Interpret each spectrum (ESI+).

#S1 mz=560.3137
70.0654(270) "C4H8N+";
72.0810(184) "C4H10N+";
86.0965(999) "C5H12N+";
116.0705(99) "C5H10NO2+";
129.1022(88);
159.0916(168) "C10H11N2+";
173.1285(83) "C8H17N2O2+";
183.1127(102) "C9H15N2O2+";
201.1233(142) "C9H17N2O3+";
296.1960(141) "C15H26N3O3+"
Call: C25H46N5O7S+; most likely C25H45N5O7S as [M+H]+. No structure assigned. Confidence 0.96. Retention 2.9 min.

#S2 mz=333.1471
86.0059(230) "C3H4NS+";
97.0106(269) "C5H5S+";
137.0960(459) "C9H13O+ (loss of C5H12N2O4S)";
154.1225(243) "C9H16NO+ (loss of C5H9NO4S)";
169.0680(268) "C9H13OS+ (loss of C5H12N2O4)";
212.1103(817) "C11H18NOS+ (loss of C3H7NO4)";
230.1206(414) "C11H20NO2S+ (loss of C3H5NO3)";
230.1393(359) "C11H20NO4+ (loss of C3H5NOS)";
298.1101(288) "C14H20NO4S+ (loss of H2O + NH3)";
333.1474(999) "C14H25N2O5S+ (precursor)"
Call: C14H25N2O5S+; most likely C14H24N2O5S as [M+H]+. No structure assigned. Confidence 0.90. Retention 3.0 min.
Chance of each structure for C14H24N2O5S [M+H]+: O=C(O)CCCCCCCC1NC(C(=O)NCC(=O)O)CS1 (in silico), p=0.17; not listed, p=0.83

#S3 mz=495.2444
70.0654(500) "C4H8N+";
72.0810(255) "C4H10N+";
84.0444(175) "C4H6NO+";
86.0965(999) "C5H12N+";
110.0713(221) "C5H8N3+";
120.0807(524) "C8H10N+";
197.1284(249) "C10H17N2O2+";
207.1127(942) "C11H15N2O2+";
235.1077(247) "C12H15N2O3+";
243.1339(402) "C11H19N2O4+"
Call: C23H35N4O8+; most likely C23H34N4O8 as [M+H]+. No structure assigned. Confidence 0.98. Retention 3.1 min.
Chance of each structure for C23H34N4O8 [M+H]+: CC(C)CC(NC(=O)C(CCC(=O)O)NC(=O)C(Cc1ccccc1)NC(=O)C(N)CO)C(=O)O (in silico), p=0.12; CCC(C)C(NC(=O)C(CCC(=O)O)NC(=O)C(Cc1ccccc1)NC(=O)C(N)CO)C(=O)O (in silico), p=0.05; not listed, p=0.83

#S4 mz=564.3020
70.0654(633) "C4H8N+";
72.0810(408) "C4H10N+";
86.0964(999) "C5H12N+";
120.0807(589) "C8H10N+";
143.1179(174) "C7H15N2O+";
171.1127(222) "C8H15N2O2+";
201.1232(129) "C9H17N2O3+";
229.1185(113) "C10H17N2O4+";
249.1230(98) "C13H17N2O3+";
277.1178(133) "C14H17N2O4+"
Call: The ion is C27H42N5O8+. Confidence 0.97. Retention 3.3 min.

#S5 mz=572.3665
70.0654(270) "C4H8N+";
72.0810(216) "C4H10N+";
86.0964(999) "C5H12N+";
185.1647(153) "C10H21N2O+";
199.1802(129) "C11H23N2O+";
201.1234(110) "C9H17N2O3+";
213.1595(129) "C11H21N2O2+";
215.1391(106) "C10H19N2O3+";
229.1185(116) "C10H17N2O4+";
243.1333(104) "C11H19N2O4+"
Call: C27H50N5O8+; most likely C27H49N5O8 as [M+H]+. No structure assigned. Confidence 0.99. Retention 3.3 min.

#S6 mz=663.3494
70.0654(999) "C4H8N+";
72.0810(188) "C4H10N+";
86.0964(159) "C5H12N+";
120.0808(71) "C8H10N+";
136.0757(288) "C8H10NO+";
171.1492(139) "C9H19N2O+";
188.0704(97) "C11H10NO2+";
199.1440(105) "C10H19N2O2+";
205.0971(106) "C11H13N2O2+";
302.1494(737) "C16H20N3O3+"
Call: C35H47N6O7+; most likely C35H46N6O7 as [M+H]+. No structure assigned. Confidence 0.99. Retention 3.4 min.
Chance of each structure for C35H46N6O7 [M+H]+: Tynorphin, CC(C)C(N)C(=O)NC(C(=O)NC(Cc1ccc(O)cc1)C(=O)N1CCCC1C(=O)NC(Cc1c[nH]c2ccccc12)C(=O)O)C(C)C, p=0.48; not listed, p=0.52

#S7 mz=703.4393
70.0654(318) "C4H8N+";
72.0810(489) "C4H10N+";
86.0964(974) "C5H12N+";
116.0705(365) "C5H10NO2+";
136.0756(443) "C8H10NO+";
199.1803(642) "C11H23N2O+";
227.1754(999) "C12H23N2O2+";
263.1387(186) "C14H19N2O3+";
279.1336(182) "C14H19N2O4+";
326.2434(406) "C17H32N3O3+"
Call: C36H59N6O8+; most likely C36H58N6O8 as [M+H]+. No structure assigned. Confidence 0.92. Retention 3.4 min.
Chance of each structure for C36H58N6O8 [M+H]+: CC(C)CC(N)C(=O)NC(CC(C)C)C(=O)NC(C(=O)NC(C(=O)NC(Cc1ccc(O)cc1)C(=O)N1CCCC1C(=O)O)C(C)C)C(C)C (in silico), p=0.14; not listed, p=0.86

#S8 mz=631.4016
70.0654(264) "C4H8N+";
72.0810(241) "C4H10N+";
86.0965(999) "C5H12N+";
159.1128(648) "C7H15N2O2+";
173.1284(301) "C8H17N2O2+";
187.1076(392) "C8H15N2O3+";
201.1235(283) "C9H17N2O3+";
256.1289(467) "C11H18N3O4+";
274.1394(236) "C11H20N3O5+";
369.2129(230)
Call: C29H55N6O9+; most likely C29H54N6O9 as [M+H]+. No structure assigned. Confidence 0.99. Retention 3.6 min.

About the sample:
Organism: Mus musculus
MS platform: Q Exactive
Preparation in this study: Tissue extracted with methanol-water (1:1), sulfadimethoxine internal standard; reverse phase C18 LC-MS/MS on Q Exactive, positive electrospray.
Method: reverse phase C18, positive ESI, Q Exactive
Extract: methanol-water (1:1)
Material: ileum
Project: ABX 3D Mouse Plates 1-16
Tags: 3DMouse
MassIVE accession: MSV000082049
